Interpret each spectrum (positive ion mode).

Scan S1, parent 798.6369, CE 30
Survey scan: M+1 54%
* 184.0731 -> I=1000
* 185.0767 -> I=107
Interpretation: [M+H]+ of PC O-38:3, C46H88NO7P (rule-based lipid annotation). Sum composition; the individual chains are not resolved. RT 942 s.
Peaks: m/z 184.0731 C5H15NO4P+

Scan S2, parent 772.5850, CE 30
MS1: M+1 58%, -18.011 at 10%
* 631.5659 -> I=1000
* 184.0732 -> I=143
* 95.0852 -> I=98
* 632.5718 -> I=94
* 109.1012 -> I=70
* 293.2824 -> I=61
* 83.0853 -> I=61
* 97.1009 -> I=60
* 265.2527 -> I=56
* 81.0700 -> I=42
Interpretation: Composition C43H83NO8P+; not identified further. Confidence 1.00. RT 943 s.
Peaks: m/z 81.0700 C6H9+; m/z 83.0853 C6H11+; m/z 95.0852 C7H11+; m/z 97.1009 C7H13+; m/z 109.1012 C8H13+; m/z 184.0732 C5H15NO4P+; m/z 265.2527 C18H33O+; m/z 293.2824 C20H37O+; m/z 631.5659 C41H75O4+ (C2H8NO4P lost)

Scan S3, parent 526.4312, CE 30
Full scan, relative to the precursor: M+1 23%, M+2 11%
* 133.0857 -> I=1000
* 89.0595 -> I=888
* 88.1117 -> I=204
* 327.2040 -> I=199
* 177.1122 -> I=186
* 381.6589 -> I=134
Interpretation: Composition C27H60NO8+; not identified further. Confidence 0.99. RT 940 s.

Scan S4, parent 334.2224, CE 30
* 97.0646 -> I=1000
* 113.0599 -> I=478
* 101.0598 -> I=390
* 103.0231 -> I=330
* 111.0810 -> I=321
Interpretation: Composition C16H32NO6+; not identified further. Confidence 0.91. RT 942 s.
Peaks: m/z 97.0646 C6H9O+; m/z 101.0598 C5H9O2+; m/z 111.0810 C7H11O+; m/z 113.0599 C6H9O2+

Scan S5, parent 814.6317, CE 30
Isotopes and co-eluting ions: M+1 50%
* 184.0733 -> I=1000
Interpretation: Ion C46H89NO8P+, likely [M+H]+ of C46H88NO8P; structure open. Class: Glycerophospholipids. Confidence 1.00. RT 943 s.
Peaks: m/z 184.0733 C5H15NO4P+

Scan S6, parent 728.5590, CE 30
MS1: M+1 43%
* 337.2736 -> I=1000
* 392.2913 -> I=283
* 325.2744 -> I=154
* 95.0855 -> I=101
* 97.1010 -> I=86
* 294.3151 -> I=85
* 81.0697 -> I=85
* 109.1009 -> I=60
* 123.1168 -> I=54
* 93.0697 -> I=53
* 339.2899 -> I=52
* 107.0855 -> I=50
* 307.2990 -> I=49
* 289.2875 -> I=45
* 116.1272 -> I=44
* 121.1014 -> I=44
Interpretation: Composition C41H79NO7P+; not identified further. Confidence 1.00. RT 943 s.
Peaks: m/z 81.0697 C6H9+; m/z 93.0697 C7H9+; m/z 95.0855 C7H11+; m/z 97.1010 C7H13+; m/z 107.0855 C8H11+; m/z 109.1009 C8H13+; m/z 121.1014 C9H13+; m/z 123.1168 C9H15+; m/z 289.2875 C21H37+; m/z 294.3151 C20H40N+; m/z 307.2990 C21H39O+; m/z 337.2736 C21H37O3+; m/z 392.2913 C20H43NO4P+

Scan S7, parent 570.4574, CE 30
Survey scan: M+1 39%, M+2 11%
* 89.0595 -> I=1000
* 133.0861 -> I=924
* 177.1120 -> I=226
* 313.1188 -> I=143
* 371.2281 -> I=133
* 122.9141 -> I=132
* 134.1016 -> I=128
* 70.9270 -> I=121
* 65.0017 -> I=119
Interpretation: Ion C29H64NO9+, likely [M+NH4]+ of C29H60O9; structure open. Confidence 0.93. RT 941 s.
Possible structures for C29H60O9 [M+NH4]+ (probability): CCCCCCCCCCCC(C)OCCOCCOCCOCCOCCOCCOCCOCCO: 0.26; CCCCCCCCCCCCCOCCOCCOCCOCCOCCOCCOCCOCCO: 0.14; CCCCCCCCCCC(CC)OCCOCCOCCOCCOCCOCCOCCOCCO (in silico): 0.04; CCCCCCC(CCCCCC)OCCOCCOCCOCCOCCOCCOCCOCCO (in silico): 0.03; other: 0.53
Peaks: m/z 65.0017 C4HO+; m/z 89.0595 C4H9O2+; m/z 133.0861 C6H13O3+; m/z 177.1120 C8H17O4+; m/z 371.2281 C16H35O9+ (C13H29N lost)

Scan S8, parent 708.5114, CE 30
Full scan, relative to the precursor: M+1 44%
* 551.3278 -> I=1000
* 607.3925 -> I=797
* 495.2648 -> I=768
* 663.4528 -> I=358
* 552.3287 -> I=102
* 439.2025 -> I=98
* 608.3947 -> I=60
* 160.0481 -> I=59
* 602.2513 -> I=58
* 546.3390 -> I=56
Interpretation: Unknown. RT 942 s.

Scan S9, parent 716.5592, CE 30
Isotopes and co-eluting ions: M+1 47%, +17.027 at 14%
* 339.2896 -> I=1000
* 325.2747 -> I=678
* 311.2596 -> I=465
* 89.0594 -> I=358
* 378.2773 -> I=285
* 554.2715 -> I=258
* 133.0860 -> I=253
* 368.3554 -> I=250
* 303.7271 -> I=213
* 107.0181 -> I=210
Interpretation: Ion C40H79NO7P+, likely [M+H]+ of C40H78NO7P; structure open. Confidence 0.92. RT 940 s.
Peaks: m/z 311.2596 C22H33N+•; m/z 339.2896 C21H39O3+; m/z 378.2773 C19H41NO4P+

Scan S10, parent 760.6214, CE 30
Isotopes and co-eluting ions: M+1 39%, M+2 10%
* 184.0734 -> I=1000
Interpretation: ether phosphatidylcholine; PC O-35:1; C43H86NO7P; [M+H]+. Only the total of carbons and double bonds is known. RT 941 s.
Peaks: m/z 184.0734 C5H15NO4P+

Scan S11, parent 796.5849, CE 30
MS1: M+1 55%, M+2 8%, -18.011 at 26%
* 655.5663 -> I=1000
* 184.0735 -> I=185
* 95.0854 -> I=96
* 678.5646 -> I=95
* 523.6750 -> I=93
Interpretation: Composition C45H83NO8P+; not identified further. Class: Glycerophospholipids. Confidence 1.00. RT 943 s.
Peaks: m/z 95.0854 C7H11+; m/z 184.0735 C5H15NO4P+; m/z 655.5663 C43H75O4+ (C2H8NO4P lost)

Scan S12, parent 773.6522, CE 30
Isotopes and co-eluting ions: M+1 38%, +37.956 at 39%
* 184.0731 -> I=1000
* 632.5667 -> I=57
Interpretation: [M+H]+ of SM 39:1;O2, C44H89N2O6P (rule-based lipid annotation). Only the total of carbons and double bonds is known. RT 940 s.
Peaks: m/z 184.0731 C5H15NO4P+

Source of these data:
Organism: Caenorhabditis elegans
Acquired on: Thermo Orbitrap ID-X Tribrid
Study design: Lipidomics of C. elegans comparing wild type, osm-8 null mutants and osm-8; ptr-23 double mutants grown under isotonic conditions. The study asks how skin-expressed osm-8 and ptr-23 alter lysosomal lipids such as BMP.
Material: whole worms (day 1 adults)
Medium: NGM plates with OP50, 51 mM NaCl
Time: day 1 adult
Genotype: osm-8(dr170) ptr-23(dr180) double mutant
Method: positive mode lipidomics, C18
Study: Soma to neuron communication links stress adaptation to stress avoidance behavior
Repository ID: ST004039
